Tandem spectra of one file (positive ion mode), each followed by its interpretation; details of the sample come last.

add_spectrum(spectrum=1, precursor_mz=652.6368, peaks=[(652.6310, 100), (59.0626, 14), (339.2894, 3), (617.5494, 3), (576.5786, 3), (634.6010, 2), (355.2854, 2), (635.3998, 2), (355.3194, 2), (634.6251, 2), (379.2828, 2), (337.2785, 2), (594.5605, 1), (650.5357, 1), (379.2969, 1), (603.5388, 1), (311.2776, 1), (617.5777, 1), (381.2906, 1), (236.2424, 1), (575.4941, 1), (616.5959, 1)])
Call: Unassigned. tR 487 s.

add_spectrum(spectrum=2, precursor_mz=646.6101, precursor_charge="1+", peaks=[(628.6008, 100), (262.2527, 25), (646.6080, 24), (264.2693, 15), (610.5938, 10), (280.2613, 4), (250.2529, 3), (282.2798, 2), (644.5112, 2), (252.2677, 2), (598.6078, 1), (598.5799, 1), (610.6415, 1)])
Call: Likely formula C42H79NO3 ([M+H]+, ion C42H80NO3+). Likely class: Sphingolipids. (p = 0.99). tR 493 s.
Assigned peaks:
262.2527 C18H32N+
264.2693 C18H34N+
610.5938 C42H76NO+ (2 H2O lost)
628.6008 C42H78NO2+ (H2O lost)
646.6080 C42H80NO3+ (precursor)

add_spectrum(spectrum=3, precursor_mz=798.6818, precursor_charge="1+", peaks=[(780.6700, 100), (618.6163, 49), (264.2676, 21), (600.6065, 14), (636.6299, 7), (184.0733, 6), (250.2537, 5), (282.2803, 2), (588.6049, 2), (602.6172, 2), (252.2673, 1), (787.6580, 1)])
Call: Likely formula C47H91NO8 ([M+H]+, ion C47H92NO8+). Likely class: Sphingolipids. (p = 1.00). tR 493 s.
Assigned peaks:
250.2537 C17H32N+
264.2676 C18H34N+
600.6065 C41H78NO+
618.6163 C41H80NO2+
636.6299 C41H82NO3+
780.6700 C47H90NO7+ (H2O lost)

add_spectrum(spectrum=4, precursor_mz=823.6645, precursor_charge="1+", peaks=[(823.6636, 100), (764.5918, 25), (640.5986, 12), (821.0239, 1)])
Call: Lipid SM 41:1;O2 (C46H93N2O6P, [M+Na]+); chains and positions are not fixed. (p = 0.95). tR 493 s.
Assigned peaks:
764.5918 C43H84NNaO6P+ (C3H9N lost)
823.6636 C46H93N2NaO6P+ (precursor)

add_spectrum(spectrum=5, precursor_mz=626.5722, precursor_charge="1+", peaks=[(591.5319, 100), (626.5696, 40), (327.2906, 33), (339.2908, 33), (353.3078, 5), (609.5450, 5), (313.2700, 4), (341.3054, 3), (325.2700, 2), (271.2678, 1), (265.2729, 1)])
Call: Head-group and chain ions give diacylglycerol: DG 17:0_18:1, C38H72O5, [M+NH4]+. tR 496 s.
Assigned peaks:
327.2906 C20H39O3+
339.2908 C21H39O3+
353.3078 C22H41O3+
591.5319 C38H71O4+ (H2O + NH3 lost)
609.5450 C38H73O5+ (NH3 lost)
626.5696 C38H76NO5+ (precursor)

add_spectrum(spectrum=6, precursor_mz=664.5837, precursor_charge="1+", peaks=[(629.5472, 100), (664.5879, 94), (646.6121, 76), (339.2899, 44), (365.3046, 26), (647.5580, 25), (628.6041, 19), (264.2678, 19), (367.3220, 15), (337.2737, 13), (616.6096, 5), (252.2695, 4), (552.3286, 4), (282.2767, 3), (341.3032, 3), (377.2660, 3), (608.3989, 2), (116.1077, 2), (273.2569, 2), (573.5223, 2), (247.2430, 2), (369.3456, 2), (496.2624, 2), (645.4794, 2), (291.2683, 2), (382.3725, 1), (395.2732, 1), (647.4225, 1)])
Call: Level 3: DG 38:3 | C41H74O5 | [M+NH4]+. tR 496 s.
Assigned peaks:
252.2695 C17H34N+
264.2678 C18H34N+
337.2737 C21H37O3+
339.2899 C21H39O3+
365.3046 C23H41O3+
367.3220 C23H43O3+
629.5472 C41H73O4+ (H2O + NH3 lost)
647.5580 C41H75O5+ (NH3 lost)
664.5879 C41H78NO5+ (precursor)

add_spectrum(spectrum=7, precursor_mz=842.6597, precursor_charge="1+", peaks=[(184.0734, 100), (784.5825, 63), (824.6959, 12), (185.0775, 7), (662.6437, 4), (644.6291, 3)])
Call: [M+H]+ of PC 40:2, C48H92NO8P (rule-based lipid annotation). Sum composition; the individual chains are not resolved. tR 504 s.
Assigned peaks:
184.0734 C5H15NO4P+
662.6437 C43H84NO3+
784.5825 C44H83NO8P+ (C4H10 lost)

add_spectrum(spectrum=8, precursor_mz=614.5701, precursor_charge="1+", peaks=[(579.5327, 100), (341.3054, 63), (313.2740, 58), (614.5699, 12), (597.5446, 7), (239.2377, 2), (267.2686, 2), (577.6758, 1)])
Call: DG 16:0_18:0, C37H72O5, [M+NH4]+; diacylglycerol by its class-specific fragments. tR 505 s.
Assigned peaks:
313.2740 C19H37O3+
341.3054 C21H41O3+
579.5327 C37H71O4+ (H2O + NH3 lost)
597.5446 C37H73O5+ (NH3 lost)
614.5699 C37H76NO5+ (precursor)

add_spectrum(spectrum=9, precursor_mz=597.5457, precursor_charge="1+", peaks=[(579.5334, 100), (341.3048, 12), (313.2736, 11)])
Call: Likely formula C37H72O5 ([M+H]+, ion C37H73O5+). Likely class: Glycerolipids. (p = 1.00). tR 507 s.
Assigned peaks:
313.2736 C19H37O3+
341.3048 C21H41O3+
579.5334 C37H71O4+ (H2O lost)

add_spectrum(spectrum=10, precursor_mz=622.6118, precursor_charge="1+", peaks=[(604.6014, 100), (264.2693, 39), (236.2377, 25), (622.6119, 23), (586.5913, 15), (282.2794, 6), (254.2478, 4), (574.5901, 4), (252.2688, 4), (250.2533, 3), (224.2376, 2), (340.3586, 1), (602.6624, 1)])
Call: Fragments are those of a ceramide. Mass fits Cer 40:1;O2, C40H79NO3, as [M+H]+. tR 513 s.
Assigned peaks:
236.2377 C16H30N+
264.2693 C18H34N+
282.2794 C18H36NO+
586.5913 C40H76NO+ (2 H2O lost)
604.6014 C40H78NO2+ (H2O lost)
622.6119 C40H80NO3+ (precursor)

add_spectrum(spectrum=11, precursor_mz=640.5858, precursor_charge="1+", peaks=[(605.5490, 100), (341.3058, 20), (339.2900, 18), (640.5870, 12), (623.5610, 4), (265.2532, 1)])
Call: Likely formula C39H74O5 ([M+NH4]+, ion C39H78NO5+). Likely class: Glycerolipids. (p = 1.00). tR 514 s.
Assigned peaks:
339.2900 C21H39O3+
341.3058 C21H41O3+
605.5490 C39H73O4+ (H2O + NH3 lost)
640.5870 C39H78NO5+ (precursor)

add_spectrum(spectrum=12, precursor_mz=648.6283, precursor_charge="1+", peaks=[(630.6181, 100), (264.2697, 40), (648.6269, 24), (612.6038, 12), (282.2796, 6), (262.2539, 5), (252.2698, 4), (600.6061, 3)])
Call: Level 3: Cer 18:1;O2/24:1 | C42H81NO3 | [M+H]+. tR 514 s.
Assigned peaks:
262.2539 C18H32N+
264.2697 C18H34N+
282.2796 C18H36NO+
630.6181 C42H80NO2+ (H2O lost)
648.6269 C42H82NO3+ (precursor)

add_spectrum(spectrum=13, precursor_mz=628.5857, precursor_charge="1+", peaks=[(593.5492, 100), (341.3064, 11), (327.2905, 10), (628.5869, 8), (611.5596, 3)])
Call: Likely formula C38H74O5 ([M+NH4]+, ion C38H78NO5+). Likely class: Glycerolipids. (p = 0.99). tR 523 s.
Assigned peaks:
327.2905 C20H39O3+
341.3064 C21H41O3+
593.5492 C38H73O4+ (H2O + NH3 lost)
628.5869 C38H78NO5+ (precursor)

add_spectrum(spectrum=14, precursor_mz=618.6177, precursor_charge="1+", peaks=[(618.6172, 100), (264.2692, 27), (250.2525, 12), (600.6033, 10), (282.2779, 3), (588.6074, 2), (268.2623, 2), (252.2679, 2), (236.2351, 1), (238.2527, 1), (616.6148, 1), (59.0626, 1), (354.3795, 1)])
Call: The ion is C41H80NO2+. Likely class: Sphingolipids. (p = 1.00). tR 528 s.
Assigned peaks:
250.2525 C17H32N+
252.2679 C17H34N+
264.2692 C18H34N+
268.2623 C17H34NO+
282.2779 C18H36NO+
588.6074 C40H78NO+ (CH2O lost)

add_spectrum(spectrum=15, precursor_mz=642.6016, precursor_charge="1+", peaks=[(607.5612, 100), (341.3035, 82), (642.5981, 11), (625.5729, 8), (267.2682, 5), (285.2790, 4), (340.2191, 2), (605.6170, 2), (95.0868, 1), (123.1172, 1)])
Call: Level 3: DG 18:0_18:0 | C39H76O5 | [M+NH4]+. tR 531 s.
Assigned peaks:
267.2682 C18H35O+
341.3035 C21H41O3+
625.5729 C39H77O5+ (NH3 lost)
642.5981 C39H80NO5+ (precursor)

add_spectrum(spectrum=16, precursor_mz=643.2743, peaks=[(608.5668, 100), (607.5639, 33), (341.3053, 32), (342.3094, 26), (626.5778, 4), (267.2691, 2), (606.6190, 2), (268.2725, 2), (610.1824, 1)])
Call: No annotation. tR 536 s.

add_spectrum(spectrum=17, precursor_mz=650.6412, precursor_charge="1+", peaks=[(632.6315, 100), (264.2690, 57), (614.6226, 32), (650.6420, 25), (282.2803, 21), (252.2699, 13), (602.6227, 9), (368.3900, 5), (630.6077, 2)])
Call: Fragments are those of a ceramide. Mass fits Cer 18:1;O2/24:0, C42H83NO3, as [M+H]+. tR 537 s.
Assigned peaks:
252.2699 C17H34N+
264.2690 C18H34N+
282.2803 C18H36NO+
368.3900 C24H50NO+
602.6227 C41H80NO+ (CH4O2 lost)
614.6226 C42H80NO+ (2 H2O lost)
632.6315 C42H82NO2+ (H2O lost)
650.6420 C42H84NO3+ (precursor)

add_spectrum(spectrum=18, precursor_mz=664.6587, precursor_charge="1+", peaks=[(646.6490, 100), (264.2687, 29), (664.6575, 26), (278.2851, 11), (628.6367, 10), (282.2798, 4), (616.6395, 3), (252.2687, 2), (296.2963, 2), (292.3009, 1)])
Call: Likely formula C43H85NO3 ([M+H]+, ion C43H86NO3+). Likely class: Sphingolipids. (p = 0.99). tR 548 s.
Assigned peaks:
264.2687 C18H34N+
278.2851 C19H36N+
282.2798 C18H36NO+
628.6367 C43H82NO+ (2 H2O lost)
646.6490 C43H84NO2+ (H2O lost)
664.6575 C43H86NO3+ (precursor)

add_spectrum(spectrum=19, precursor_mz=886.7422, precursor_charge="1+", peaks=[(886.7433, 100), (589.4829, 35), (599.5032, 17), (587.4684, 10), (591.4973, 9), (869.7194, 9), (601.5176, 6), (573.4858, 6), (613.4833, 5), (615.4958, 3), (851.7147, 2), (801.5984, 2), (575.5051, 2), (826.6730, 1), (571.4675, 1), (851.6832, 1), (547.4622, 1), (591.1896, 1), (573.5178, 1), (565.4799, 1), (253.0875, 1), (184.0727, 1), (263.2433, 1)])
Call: Best ion formula, uncertain: C55H100NO7+. tR 550 s.
Assigned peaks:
573.4858 C37H65O4+
575.5051 C37H67O4+
587.4684 C37H63O5+
589.4829 C37H65O5+
591.4973 C37H67O5+
599.5032 C39H67O4+
601.5176 C39H69O4+
613.4833 C39H65O5+
615.4958 C39H67O5+
851.7147 C55H95O6+ (H2O + NH3 lost)
869.7194 C55H97O7+ (NH3 lost)
886.7433 C55H100NO7+ (precursor)

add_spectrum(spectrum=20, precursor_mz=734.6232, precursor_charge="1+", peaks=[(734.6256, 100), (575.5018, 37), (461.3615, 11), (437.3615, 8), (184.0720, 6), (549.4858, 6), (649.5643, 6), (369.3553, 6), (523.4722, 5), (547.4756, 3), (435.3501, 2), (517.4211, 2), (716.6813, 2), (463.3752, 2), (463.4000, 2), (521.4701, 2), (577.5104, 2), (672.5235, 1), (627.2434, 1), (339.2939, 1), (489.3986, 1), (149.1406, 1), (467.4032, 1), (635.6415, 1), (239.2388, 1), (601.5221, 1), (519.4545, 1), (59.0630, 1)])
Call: Lipid: TG 42:3 (C45H80O6, [M+NH4]+). Only the total of carbons and double bonds is known. tR 551 s.
Assigned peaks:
369.3553 C27H45+
435.3501 C27H47O4+
437.3615 C27H49O4+
461.3615 C29H49O4+
463.4000 C26H55O6+
523.4722 C33H63O4+
547.4756 C35H63O4+
549.4858 C35H65O4+
575.5018 C37H67O4+
734.6256 C45H84NO6+ (precursor)

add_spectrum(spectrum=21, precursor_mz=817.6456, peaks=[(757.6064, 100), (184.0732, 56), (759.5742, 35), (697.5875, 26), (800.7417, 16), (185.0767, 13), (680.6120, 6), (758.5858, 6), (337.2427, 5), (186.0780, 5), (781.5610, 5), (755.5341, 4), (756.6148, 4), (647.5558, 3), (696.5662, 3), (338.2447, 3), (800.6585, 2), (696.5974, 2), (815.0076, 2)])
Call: Unassigned. tR 563 s.

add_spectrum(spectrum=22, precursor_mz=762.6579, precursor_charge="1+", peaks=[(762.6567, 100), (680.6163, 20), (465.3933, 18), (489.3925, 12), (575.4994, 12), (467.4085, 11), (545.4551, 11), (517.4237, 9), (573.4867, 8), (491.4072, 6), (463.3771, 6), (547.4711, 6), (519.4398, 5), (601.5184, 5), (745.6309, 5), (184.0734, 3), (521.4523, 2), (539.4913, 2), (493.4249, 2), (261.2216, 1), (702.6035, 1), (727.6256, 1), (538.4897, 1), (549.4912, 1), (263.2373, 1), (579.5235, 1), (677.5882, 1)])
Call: The ion is C47H88NO6+. Likely class: Glycerolipids. (p = 1.00). tR 564 s.
Assigned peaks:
261.2216 C18H29O+
463.3771 C29H51O4+
465.3933 C29H53O4+
467.4085 C29H55O4+
489.3925 C31H53O4+
491.4072 C31H55O4+
493.4249 C31H57O4+
517.4237 C33H57O4+
519.4398 C33H59O4+
545.4551 C35H61O4+
547.4711 C35H63O4+
549.4912 C35H65O4+
573.4867 C37H65O4+
601.5184 C39H69O4+
680.6163 C42H82NO5+ (C5H6O lost)
702.6035 C44H80NO5+ (C3H8O lost)
727.6256 C47H83O5+ (H2O + NH3 lost)
745.6309 C47H85O6+ (NH3 lost)
762.6567 C47H88NO6+ (precursor)

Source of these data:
Source: Homo sapiens
Run details: clinical group: bipolar disorder (type I); method: positive mode QTOF; material: fasted plasma
Project: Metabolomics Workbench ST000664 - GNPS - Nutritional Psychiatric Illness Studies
